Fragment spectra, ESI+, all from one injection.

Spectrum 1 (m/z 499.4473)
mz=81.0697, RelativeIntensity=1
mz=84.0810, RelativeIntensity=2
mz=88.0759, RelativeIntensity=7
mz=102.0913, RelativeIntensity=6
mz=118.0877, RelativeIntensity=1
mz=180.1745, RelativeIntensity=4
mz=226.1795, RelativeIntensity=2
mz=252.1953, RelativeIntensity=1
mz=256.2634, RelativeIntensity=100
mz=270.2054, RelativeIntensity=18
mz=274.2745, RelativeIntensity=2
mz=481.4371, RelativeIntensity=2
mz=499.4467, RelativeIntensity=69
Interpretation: Formula C29H58N2O4 ([M+H]+), rings plus double bonds: 2. No structure assigned. RT = 9.9 min.
Fragment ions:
  m/z 88.0759 C4H10NO+
  m/z 102.0913 C5H12NO+
  m/z 256.2634 C16H34NO+
  m/z 270.2054 C15H28NO3+
  m/z 499.4467 C29H59N2O4+ (precursor)

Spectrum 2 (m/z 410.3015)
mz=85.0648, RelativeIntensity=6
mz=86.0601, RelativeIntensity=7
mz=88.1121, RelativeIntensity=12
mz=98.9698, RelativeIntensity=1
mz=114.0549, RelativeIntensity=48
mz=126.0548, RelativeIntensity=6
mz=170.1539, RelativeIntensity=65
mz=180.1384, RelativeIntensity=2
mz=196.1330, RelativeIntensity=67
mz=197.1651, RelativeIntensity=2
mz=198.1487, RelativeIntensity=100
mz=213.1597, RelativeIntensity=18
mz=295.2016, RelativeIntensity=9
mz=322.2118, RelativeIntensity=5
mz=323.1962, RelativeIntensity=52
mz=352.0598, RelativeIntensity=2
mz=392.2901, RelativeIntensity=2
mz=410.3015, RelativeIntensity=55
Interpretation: Ion C22H40N3O4+, likely [M+H]+ of C22H39N3O4; structure open. Confidence 0.84. RT = 7.4 min.
Fragment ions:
  m/z 85.0648 C5H9O+
  m/z 86.0601 C4H8NO+
  m/z 88.1121 C5H14N+
  m/z 114.0549 C5H8NO2+
  m/z 126.0548 C6H8NO2+
  m/z 170.1539 C10H20NO+
  m/z 196.1330 C11H18NO2+
  m/z 198.1487 C11H20NO2+
  m/z 213.1597 C11H21N2O2+
  m/z 295.2016 C16H27N2O3+
  m/z 322.2118 C17H28N3O3+ (C5H12O lost)
  m/z 323.1962 C17H27N2O4+ (C5H13N lost)
  m/z 410.3015 C22H40N3O4+ (precursor)

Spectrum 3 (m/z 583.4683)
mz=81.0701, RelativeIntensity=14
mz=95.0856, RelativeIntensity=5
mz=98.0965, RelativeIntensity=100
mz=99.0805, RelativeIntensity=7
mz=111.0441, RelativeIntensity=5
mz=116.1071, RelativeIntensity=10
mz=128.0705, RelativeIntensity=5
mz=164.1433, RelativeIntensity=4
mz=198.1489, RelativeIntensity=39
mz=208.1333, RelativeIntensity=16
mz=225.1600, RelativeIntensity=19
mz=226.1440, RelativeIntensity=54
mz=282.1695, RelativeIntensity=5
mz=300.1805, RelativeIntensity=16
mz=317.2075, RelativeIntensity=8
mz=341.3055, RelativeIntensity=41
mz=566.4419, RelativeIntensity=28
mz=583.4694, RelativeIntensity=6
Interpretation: Tentative composition C33H63N2O6+. Confidence 0.65. RT = 11.8 min.
Fragment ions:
  m/z 81.0701 C6H9+
  m/z 95.0856 C7H11+
  m/z 98.0965 C6H12N+
  m/z 99.0805 C6H11O+
  m/z 111.0441 C6H7O2+
  m/z 116.1071 C6H14NO+
  m/z 128.0705 C6H10NO2+
  m/z 198.1489 C11H20NO2+
  m/z 208.1333 C12H18NO2+
  m/z 225.1600 C12H21N2O2+
  m/z 226.1440 C12H20NO3+
  m/z 282.1695 C15H24NO4+
  m/z 300.1805 C15H26NO5+
  m/z 317.2075 C15H29N2O5+
  m/z 341.3055 C21H41O3+
  m/z 566.4419 C33H60NO6+ (NH3 lost)
  m/z 583.4694 C33H63N2O6+ (precursor)

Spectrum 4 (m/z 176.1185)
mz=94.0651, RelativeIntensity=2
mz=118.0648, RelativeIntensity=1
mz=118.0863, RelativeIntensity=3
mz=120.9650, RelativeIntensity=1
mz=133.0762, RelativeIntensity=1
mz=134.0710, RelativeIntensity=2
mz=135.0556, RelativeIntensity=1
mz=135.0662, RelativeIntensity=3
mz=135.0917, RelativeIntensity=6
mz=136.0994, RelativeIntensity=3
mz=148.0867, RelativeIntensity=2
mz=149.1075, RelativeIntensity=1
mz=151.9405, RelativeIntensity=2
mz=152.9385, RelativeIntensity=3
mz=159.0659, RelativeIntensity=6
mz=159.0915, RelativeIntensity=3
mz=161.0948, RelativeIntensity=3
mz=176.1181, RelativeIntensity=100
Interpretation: The ion is C10H14N3+. Confidence 0.95. RT = 13.1 min.
Fragment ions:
  m/z 94.0651 C6H8N+ (C4H6N2 lost)
  m/z 118.0648 C8H8N+ (C2H6N2 lost)
  m/z 133.0762 C8H9N2+ (C2H5N lost)
  m/z 134.0710 C7H8N3+ (C3H6 lost)
  m/z 135.0917 C8H11N2+ (C2H3N lost)
  m/z 136.0994 C8H12N2+•
  m/z 148.0867 C8H10N3+ (C2H4 lost)
  m/z 149.1075 C9H13N2+ (HCN lost)
  m/z 159.0915 C10H11N2+ (NH3 lost)
  m/z 161.0948 C9H11N3+•
  m/z 176.1181 C10H14N3+ (precursor)

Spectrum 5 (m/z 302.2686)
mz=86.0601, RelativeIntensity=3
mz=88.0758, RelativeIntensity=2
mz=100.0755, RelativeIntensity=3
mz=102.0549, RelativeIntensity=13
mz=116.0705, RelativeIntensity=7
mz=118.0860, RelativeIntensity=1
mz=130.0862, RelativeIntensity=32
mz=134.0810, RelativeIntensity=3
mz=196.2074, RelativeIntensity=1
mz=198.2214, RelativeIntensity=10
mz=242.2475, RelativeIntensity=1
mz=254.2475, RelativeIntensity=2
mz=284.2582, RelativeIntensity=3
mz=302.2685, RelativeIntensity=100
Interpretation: The ion is C17H36NO3+. Confidence 1.00. RT = 9.5 min.
Candidates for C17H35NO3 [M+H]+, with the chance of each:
  CCCCCCCCCCCCN1CC(O)C(O)C1CO (in silico): 0.10
  something else: 0.90
Fragment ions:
  m/z 86.0601 C4H8NO+
  m/z 88.0758 C4H10NO+
  m/z 100.0755 C5H10NO+
  m/z 102.0549 C4H8NO2+
  m/z 116.0705 C5H10NO2+
  m/z 130.0862 C6H12NO2+
  m/z 134.0810 C5H12NO3+
  m/z 198.2214 C13H28N+
  m/z 254.2475 C16H32NO+ (CH4O2 lost)
  m/z 284.2582 C17H34NO2+ (H2O lost)
  m/z 302.2685 C17H36NO3+ (precursor)

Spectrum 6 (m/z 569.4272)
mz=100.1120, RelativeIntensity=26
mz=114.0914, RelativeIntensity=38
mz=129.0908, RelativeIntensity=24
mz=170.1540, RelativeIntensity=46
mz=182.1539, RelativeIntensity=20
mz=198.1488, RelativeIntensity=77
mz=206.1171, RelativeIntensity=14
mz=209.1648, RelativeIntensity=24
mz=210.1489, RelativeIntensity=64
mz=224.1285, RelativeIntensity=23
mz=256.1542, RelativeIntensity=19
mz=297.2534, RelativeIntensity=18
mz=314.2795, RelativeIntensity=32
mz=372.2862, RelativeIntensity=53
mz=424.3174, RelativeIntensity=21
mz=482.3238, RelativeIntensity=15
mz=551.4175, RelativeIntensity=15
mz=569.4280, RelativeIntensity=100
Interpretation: Ion C30H57N4O6+, likely [M+H]+ of C30H56N4O6; structure open. Confidence 0.99. RT = 7.4 min.
Fragment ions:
  m/z 100.1120 C6H14N+
  m/z 114.0914 C6H12NO+
  m/z 129.0908 C7H13O2+
  m/z 170.1540 C10H20NO+
  m/z 182.1539 C11H20NO+
  m/z 198.1488 C11H20NO2+
  m/z 206.1171 C12H16NO2+
  m/z 209.1648 C12H21N2O+
  m/z 210.1489 C12H20NO2+
  m/z 224.1285 C12H18NO3+
  m/z 256.1542 C13H22NO4+
  m/z 297.2534 C17H33N2O2+
  m/z 314.2795 C17H36N3O2+
  m/z 372.2862 C19H38N3O4+
  m/z 424.3174 C23H42N3O4+
  m/z 482.3238 C25H44N3O6+ (C5H13N lost)
  m/z 551.4175 C30H55N4O5+ (H2O lost)
  m/z 569.4280 C30H57N4O6+ (precursor)

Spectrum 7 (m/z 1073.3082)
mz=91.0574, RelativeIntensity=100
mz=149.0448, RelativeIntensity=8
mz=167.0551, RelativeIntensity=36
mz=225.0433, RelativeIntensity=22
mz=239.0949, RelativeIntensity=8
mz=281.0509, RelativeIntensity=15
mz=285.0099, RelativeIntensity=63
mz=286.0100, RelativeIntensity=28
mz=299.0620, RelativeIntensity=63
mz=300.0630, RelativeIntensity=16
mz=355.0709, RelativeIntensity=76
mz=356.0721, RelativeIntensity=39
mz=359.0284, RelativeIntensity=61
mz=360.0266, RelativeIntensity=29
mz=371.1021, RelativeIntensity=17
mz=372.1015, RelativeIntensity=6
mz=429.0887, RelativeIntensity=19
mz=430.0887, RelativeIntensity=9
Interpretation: Unassigned. RT = 11.8 min

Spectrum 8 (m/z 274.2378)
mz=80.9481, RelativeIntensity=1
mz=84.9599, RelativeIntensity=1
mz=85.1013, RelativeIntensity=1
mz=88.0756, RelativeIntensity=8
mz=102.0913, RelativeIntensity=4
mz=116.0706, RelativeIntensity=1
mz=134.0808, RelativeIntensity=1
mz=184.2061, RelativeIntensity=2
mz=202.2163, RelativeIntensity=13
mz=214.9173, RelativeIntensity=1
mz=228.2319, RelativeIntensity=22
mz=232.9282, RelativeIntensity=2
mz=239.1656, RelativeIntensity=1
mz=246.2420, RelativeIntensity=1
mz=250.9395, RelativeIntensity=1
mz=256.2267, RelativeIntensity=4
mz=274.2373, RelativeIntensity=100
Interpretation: Ion C15H32NO3+, likely [M+H]+ of C15H31NO3; structure open. Confidence 0.75. RT = 7.7 min.
Fragment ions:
  m/z 88.0756 C4H10NO+
  m/z 102.0913 C5H12NO+
  m/z 134.0808 C5H12NO3+
  m/z 184.2061 C12H26N+ (C3H6O3 lost)
  m/z 202.2163 C12H28NO+ (C3H4O2 lost)
  m/z 228.2319 C14H30NO+ (CH2O2 lost)
  m/z 256.2267 C15H30NO2+ (H2O lost)
  m/z 274.2373 C15H32NO3+ (precursor)

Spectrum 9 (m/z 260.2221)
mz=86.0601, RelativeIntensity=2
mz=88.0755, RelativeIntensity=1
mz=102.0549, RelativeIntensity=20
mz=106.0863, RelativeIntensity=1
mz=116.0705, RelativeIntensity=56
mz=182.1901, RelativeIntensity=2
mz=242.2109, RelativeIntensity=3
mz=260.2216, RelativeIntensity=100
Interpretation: Ion C14H30NO3+, likely [M+H]+ of C14H29NO3; structure open. Confidence 0.90. RT = 7.6 min.
Fragment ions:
  m/z 102.0549 C4H8NO2+
  m/z 116.0705 C5H10NO2+
  m/z 242.2109 C14H28NO2+ (H2O lost)
  m/z 260.2216 C14H30NO3+ (precursor)

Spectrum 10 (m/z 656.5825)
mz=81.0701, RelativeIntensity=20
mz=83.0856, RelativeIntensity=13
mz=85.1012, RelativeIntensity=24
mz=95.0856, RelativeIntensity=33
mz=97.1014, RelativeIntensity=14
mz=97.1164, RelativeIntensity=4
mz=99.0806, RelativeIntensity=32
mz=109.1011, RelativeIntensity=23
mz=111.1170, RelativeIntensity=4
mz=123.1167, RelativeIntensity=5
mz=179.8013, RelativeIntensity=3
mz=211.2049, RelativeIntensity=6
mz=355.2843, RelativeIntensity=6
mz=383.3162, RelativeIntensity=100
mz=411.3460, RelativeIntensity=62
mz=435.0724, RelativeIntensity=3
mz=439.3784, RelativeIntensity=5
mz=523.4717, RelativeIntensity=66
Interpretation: [M+NH4]+ of TG 36:0, C39H74O6 (rule-based lipid annotation). Sum composition; the individual chains are not resolved. RT = 12.8 min.
Fragment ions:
  m/z 81.0701 C6H9+
  m/z 83.0856 C6H11+
  m/z 85.1012 C6H13+
  m/z 95.0856 C7H11+
  m/z 97.1014 C7H13+
  m/z 99.0806 C6H11O+
  m/z 109.1011 C8H13+
  m/z 123.1167 C9H15+
  m/z 211.2049 C14H27O+
  m/z 355.2843 C21H39O4+
  m/z 383.3162 C23H43O4+
  m/z 411.3460 C25H47O4+
  m/z 439.3784 C27H51O4+
  m/z 523.4717 C33H63O4+

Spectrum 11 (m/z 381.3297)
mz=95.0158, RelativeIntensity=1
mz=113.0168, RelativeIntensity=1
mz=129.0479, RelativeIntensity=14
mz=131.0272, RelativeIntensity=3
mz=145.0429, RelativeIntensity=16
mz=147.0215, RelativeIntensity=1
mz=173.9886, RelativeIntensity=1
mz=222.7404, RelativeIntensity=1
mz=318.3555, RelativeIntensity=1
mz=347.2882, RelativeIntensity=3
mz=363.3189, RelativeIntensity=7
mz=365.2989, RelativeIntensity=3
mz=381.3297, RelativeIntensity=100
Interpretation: No annotation. RT = 10.4 min

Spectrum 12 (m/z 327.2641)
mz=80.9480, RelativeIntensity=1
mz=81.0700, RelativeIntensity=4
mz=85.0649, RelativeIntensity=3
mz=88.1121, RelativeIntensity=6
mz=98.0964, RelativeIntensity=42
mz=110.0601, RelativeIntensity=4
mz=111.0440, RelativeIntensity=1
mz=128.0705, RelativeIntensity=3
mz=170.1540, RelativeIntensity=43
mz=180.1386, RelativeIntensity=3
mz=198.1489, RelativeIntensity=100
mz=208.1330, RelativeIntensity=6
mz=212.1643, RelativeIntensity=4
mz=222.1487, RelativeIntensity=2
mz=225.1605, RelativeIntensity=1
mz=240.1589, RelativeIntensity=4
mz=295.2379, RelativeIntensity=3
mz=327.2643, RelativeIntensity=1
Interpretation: Ion C18H35N2O3+, likely [M+H]+ of C18H34N2O3; structure open. Confidence 0.89. RT = 7.4 min.
Fragment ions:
  m/z 88.1121 C5H14N+
  m/z 98.0964 C6H12N+
  m/z 110.0601 C6H8NO+
  m/z 170.1540 C10H20NO+
  m/z 198.1489 C11H20NO2+
  m/z 240.1589 C13H22NO3+ (C5H13N lost)
  m/z 327.2643 C18H35N2O3+ (precursor)

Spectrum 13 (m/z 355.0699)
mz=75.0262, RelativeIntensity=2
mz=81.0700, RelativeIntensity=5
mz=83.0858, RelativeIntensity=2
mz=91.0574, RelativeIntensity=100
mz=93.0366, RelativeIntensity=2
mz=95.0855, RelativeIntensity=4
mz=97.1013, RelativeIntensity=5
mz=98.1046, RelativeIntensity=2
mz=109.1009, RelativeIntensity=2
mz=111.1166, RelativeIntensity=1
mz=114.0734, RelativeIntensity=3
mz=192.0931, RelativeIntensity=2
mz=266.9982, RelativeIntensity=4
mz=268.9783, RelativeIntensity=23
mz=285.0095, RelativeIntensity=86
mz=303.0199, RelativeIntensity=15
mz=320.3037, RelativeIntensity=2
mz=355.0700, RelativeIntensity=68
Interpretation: No confident match or formula. RT = 11.2 min

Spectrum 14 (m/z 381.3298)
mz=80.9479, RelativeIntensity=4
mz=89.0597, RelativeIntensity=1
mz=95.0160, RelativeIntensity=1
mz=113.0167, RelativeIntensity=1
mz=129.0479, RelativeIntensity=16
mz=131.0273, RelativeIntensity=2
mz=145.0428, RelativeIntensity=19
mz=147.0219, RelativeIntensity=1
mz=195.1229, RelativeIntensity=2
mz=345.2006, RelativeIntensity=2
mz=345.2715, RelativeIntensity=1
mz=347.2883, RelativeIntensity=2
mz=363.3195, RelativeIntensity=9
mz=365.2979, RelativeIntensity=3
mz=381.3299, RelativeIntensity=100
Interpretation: No annotation. RT = 10.6 min

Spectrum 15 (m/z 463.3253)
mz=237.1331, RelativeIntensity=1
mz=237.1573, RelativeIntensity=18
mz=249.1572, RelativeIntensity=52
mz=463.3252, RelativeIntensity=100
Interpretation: The ion is C23H44N4NaO4+. Class: Carboxylic acids and derivatives. Confidence 0.93. RT = 7.4 min.
Candidates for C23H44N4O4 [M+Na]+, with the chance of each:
  CCC(CC(C)C(=O)NCNC(=O)C(C)CC(CC)C(=O)NC(C)C)C(=O)NC(C)C: 0.18
  something else: 0.82
Fragment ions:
  m/z 237.1573 C11H22N2NaO2+
  m/z 249.1572 C12H22N2NaO2+
  m/z 463.3252 C23H44N4NaO4+ (precursor)

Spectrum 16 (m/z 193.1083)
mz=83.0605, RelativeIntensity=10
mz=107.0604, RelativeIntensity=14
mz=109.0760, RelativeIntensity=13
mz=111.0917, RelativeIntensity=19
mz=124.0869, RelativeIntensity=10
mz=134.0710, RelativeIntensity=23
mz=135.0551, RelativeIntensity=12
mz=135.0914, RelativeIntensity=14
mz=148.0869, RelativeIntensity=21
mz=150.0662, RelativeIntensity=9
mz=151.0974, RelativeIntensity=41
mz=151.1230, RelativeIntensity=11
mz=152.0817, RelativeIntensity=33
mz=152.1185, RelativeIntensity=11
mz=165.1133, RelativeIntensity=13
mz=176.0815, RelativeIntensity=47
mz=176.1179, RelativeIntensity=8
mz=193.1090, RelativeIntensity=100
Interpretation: Tentative composition C9H13N4O+. Confidence 0.82. RT = 13.1 min.
Fragment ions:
  m/z 83.0605 C4H7N2+
  m/z 107.0604 C6H7N2+ (C3H6N2O lost)
  m/z 109.0760 C6H9N2+ (C3H4N2O lost)
  m/z 111.0917 C6H11N2+ (C3H2N2O lost)
  m/z 124.0869 C6H10N3+ (C3H3NO lost)
  m/z 134.0710 C7H8N3+ (C2H5NO lost)
  m/z 135.0551 C7H7N2O+ (C2H6N2 lost)
  m/z 135.0914 C8H11N2+ (CH2N2O lost)
  m/z 148.0869 C8H10N3+ (CH3NO lost)
  m/z 150.0662 C7H8N3O+ (C2H5N lost)
  m/z 151.0974 C7H11N4+ (C2H2O lost)
  m/z 152.0817 C7H10N3O+ (C2H3N lost)
  m/z 165.1133 C8H13N4+ (CO lost)
  m/z 176.0815 C9H10N3O+ (NH3 lost)
  m/z 193.1090 C9H13N4O+ (precursor)

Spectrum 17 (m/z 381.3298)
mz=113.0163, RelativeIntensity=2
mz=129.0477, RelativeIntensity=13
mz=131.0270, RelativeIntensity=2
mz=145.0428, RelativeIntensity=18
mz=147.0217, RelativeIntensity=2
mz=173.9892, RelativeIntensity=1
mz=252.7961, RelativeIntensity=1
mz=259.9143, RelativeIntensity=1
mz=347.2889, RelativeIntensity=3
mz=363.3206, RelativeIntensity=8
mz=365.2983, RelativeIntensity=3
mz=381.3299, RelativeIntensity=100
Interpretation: Not annotated. RT = 10.5 min

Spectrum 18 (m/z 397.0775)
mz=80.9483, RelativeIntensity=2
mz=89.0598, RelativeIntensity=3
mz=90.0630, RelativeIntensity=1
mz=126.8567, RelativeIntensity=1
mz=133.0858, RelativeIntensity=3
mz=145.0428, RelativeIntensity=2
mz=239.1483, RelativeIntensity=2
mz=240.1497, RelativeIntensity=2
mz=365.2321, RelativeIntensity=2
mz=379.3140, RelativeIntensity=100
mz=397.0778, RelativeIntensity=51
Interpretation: No annotation. RT = 10.3 min

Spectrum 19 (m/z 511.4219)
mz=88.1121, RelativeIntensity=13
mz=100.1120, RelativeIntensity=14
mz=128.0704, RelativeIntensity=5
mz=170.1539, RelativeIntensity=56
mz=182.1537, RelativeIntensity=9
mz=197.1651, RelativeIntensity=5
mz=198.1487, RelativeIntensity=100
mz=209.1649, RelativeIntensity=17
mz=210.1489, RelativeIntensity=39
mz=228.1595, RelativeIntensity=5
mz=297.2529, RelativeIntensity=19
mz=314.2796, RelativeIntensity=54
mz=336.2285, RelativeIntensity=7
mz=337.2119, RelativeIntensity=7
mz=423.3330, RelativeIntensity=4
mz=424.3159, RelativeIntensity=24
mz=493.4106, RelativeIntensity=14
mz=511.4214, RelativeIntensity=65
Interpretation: Ion C28H55N4O4+, likely [M+H]+ of C28H54N4O4; structure open. Confidence 0.97. RT = 8.0 min.
Candidates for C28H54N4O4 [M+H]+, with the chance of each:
  CCCCCNC(=O)CCCCC(=O)NCCCCCCNC(=O)CCCCC(=O)NCCCCC (in silico): 0.17
  something else: 0.83
Fragment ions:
  m/z 88.1121 C5H14N+
  m/z 100.1120 C6H14N+
  m/z 128.0704 C6H10NO2+
  m/z 170.1539 C10H20NO+
  m/z 182.1537 C11H20NO+
  m/z 197.1651 C11H21N2O+
  m/z 198.1487 C11H20NO2+
  m/z 209.1649 C12H21N2O+
  m/z 210.1489 C12H20NO2+
  m/z 228.1595 C12H22NO3+
  m/z 297.2529 C17H33N2O2+
  m/z 314.2796 C17H36N3O2+
  m/z 423.3330 C23H43N4O3+ (C5H12O lost)
  m/z 424.3159 C23H42N3O4+ (C5H13N lost)
  m/z 493.4106 C28H53N4O3+ (H2O lost)
  m/z 511.4214 C28H55N4O4+ (precursor)

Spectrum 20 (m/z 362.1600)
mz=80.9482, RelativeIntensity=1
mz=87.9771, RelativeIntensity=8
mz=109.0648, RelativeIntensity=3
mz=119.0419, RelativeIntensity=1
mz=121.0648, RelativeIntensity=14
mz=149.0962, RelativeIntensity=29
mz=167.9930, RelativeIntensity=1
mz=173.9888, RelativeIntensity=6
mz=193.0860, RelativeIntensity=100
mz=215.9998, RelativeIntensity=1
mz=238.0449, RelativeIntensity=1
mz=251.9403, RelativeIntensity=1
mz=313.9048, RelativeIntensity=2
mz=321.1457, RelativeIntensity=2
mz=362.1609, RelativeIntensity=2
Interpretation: Ion C19H24NO6+, likely [M+NH4]+ of C19H20O6; structure open. Confidence 0.99. RT = 10.2 min.
Candidates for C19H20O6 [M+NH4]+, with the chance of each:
  COC(=O)Oc1ccc(C(C)(C)c2ccc(OC(=O)OC)cc2)cc1: 0.21
  something else: 0.79
Fragment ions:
  m/z 121.0648 C8H9O+
  m/z 149.0962 C10H13O+
  m/z 193.0860 C11H13O3+
  m/z 362.1609 C19H24NO6+ (precursor)

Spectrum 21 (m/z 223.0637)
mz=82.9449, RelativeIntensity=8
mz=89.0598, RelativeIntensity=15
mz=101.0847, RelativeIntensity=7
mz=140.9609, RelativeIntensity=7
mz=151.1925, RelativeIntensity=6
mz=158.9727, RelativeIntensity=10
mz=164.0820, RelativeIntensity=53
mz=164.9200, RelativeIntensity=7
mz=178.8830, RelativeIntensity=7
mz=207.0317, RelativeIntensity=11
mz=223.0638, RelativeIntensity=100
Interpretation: Unassigned. RT = 10.5 min

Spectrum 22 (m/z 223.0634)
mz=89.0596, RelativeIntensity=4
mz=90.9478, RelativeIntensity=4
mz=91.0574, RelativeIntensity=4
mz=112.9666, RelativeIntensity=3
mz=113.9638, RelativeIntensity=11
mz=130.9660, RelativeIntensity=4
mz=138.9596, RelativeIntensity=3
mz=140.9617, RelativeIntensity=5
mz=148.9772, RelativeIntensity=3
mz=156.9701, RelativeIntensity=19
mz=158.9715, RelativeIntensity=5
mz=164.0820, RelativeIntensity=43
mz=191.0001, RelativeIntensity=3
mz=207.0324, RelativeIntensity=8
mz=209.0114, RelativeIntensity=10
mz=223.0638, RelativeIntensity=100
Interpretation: Unknown. RT = 11.5 min

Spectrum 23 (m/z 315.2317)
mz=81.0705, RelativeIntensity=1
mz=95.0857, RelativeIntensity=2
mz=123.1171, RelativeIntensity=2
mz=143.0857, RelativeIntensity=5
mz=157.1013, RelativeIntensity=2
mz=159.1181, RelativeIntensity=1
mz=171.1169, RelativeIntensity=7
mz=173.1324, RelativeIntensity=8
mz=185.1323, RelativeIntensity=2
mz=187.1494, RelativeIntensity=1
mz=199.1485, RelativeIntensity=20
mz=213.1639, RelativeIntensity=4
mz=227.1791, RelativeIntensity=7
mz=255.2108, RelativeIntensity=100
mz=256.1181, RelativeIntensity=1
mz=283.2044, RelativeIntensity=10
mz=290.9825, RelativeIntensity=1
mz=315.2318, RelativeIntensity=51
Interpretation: The ion is C21H31O2+. Confidence 1.00. RT = 11.3 min.
Fragment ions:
  m/z 143.0857 C11H11+
  m/z 171.1169 C13H15+
  m/z 173.1324 C13H17+
  m/z 199.1485 C15H19+
  m/z 213.1639 C16H21+
  m/z 227.1791 C17H23+ (C4H8O2 lost)
  m/z 255.2108 C19H27+ (C2H4O2 lost)
  m/z 315.2318 C21H31O2+ (precursor)

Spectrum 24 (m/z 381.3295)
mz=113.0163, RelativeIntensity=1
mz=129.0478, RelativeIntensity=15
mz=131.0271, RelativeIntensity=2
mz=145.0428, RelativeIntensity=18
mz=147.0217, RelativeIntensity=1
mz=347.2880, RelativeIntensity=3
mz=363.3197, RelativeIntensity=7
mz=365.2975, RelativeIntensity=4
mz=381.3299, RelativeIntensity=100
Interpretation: Not annotated. RT = 10.7 min

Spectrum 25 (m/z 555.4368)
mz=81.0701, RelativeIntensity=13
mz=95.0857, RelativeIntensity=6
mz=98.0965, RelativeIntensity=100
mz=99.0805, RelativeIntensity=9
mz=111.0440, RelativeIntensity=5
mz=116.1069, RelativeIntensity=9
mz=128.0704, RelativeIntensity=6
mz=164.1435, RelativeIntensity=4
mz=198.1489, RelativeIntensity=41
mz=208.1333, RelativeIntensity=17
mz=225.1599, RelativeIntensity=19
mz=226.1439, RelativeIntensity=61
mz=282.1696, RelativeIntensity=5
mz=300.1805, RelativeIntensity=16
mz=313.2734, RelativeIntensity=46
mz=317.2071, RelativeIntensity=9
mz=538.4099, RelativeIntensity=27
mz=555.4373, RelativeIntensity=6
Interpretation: Tentative composition C31H59N2O6+. Confidence 0.89. RT = 11.3 min.
Fragment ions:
  m/z 81.0701 C6H9+
  m/z 95.0857 C7H11+
  m/z 98.0965 C6H12N+
  m/z 99.0805 C6H11O+
  m/z 111.0440 C6H7O2+
  m/z 116.1069 C6H14NO+
  m/z 128.0704 C6H10NO2+
  m/z 198.1489 C11H20NO2+
  m/z 208.1333 C12H18NO2+
  m/z 225.1599 C12H21N2O2+
  m/z 226.1439 C12H20NO3+
  m/z 282.1696 C15H24NO4+
  m/z 300.1805 C15H26NO5+
  m/z 313.2734 C19H37O3+
  m/z 317.2071 C15H29N2O5+
  m/z 538.4099 C31H56NO6+ (NH3 lost)
  m/z 555.4373 C31H59N2O6+ (precursor)

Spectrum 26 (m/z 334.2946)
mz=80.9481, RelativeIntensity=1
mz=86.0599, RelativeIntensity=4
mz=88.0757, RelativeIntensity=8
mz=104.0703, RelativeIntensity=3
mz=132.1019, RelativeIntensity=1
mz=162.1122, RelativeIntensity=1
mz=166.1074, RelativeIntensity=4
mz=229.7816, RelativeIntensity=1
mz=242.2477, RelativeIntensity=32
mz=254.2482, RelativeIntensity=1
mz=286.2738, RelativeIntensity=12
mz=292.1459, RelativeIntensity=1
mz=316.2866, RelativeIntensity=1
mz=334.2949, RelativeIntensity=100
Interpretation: The ion is C18H40NO4+. Confidence 0.99. RT = 8.8 min.
Fragment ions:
  m/z 86.0599 C4H8NO+
  m/z 88.0757 C4H10NO+
  m/z 104.0703 C4H10NO2+
  m/z 132.1019 C6H14NO2+
  m/z 166.1074 C6H16NO4+
  m/z 242.2477 C15H32NO+ (C3H8O3 lost)
  m/z 286.2738 C17H36NO2+ (CH4O2 lost)
  m/z 334.2949 C18H40NO4+ (precursor)

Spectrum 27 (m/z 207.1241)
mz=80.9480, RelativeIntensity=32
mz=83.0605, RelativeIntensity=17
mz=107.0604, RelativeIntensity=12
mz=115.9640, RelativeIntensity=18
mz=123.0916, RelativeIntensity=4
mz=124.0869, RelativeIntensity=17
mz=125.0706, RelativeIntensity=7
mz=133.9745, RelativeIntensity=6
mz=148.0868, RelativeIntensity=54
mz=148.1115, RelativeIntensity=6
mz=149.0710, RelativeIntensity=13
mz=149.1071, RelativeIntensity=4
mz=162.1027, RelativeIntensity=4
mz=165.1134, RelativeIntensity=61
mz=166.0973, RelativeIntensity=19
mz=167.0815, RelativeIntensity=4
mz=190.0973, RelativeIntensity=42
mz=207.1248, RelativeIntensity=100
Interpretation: The ion is C10H15N4O+. Confidence 1.00. RT = 13.1 min.
Fragment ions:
  m/z 83.0605 C4H7N2+
  m/z 107.0604 C6H7N2+
  m/z 123.0916 C7H11N2+ (C3H4N2O lost)
  m/z 124.0869 C6H10N3+ (C4H5NO lost)
  m/z 125.0706 C6H9N2O+ (C4H6N2 lost)
  m/z 148.0868 C8H10N3+ (C2H5NO lost)
  m/z 149.0710 C8H9N2O+ (C2H6N2 lost)
  m/z 149.1071 C9H13N2+ (CH2N2O lost)
  m/z 162.1027 C9H12N3+ (CH3NO lost)
  m/z 165.1134 C8H13N4+ (C2H2O lost)
  m/z 166.0973 C8H12N3O+ (C2H3N lost)
  m/z 190.0973 C10H12N3O+ (NH3 lost)
  m/z 207.1248 C10H15N4O+ (precursor)

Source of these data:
MS platform: Q Exactive
Method: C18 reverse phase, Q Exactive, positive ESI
Run type: blank
Dataset: Lab ETNP 2017 and 2018
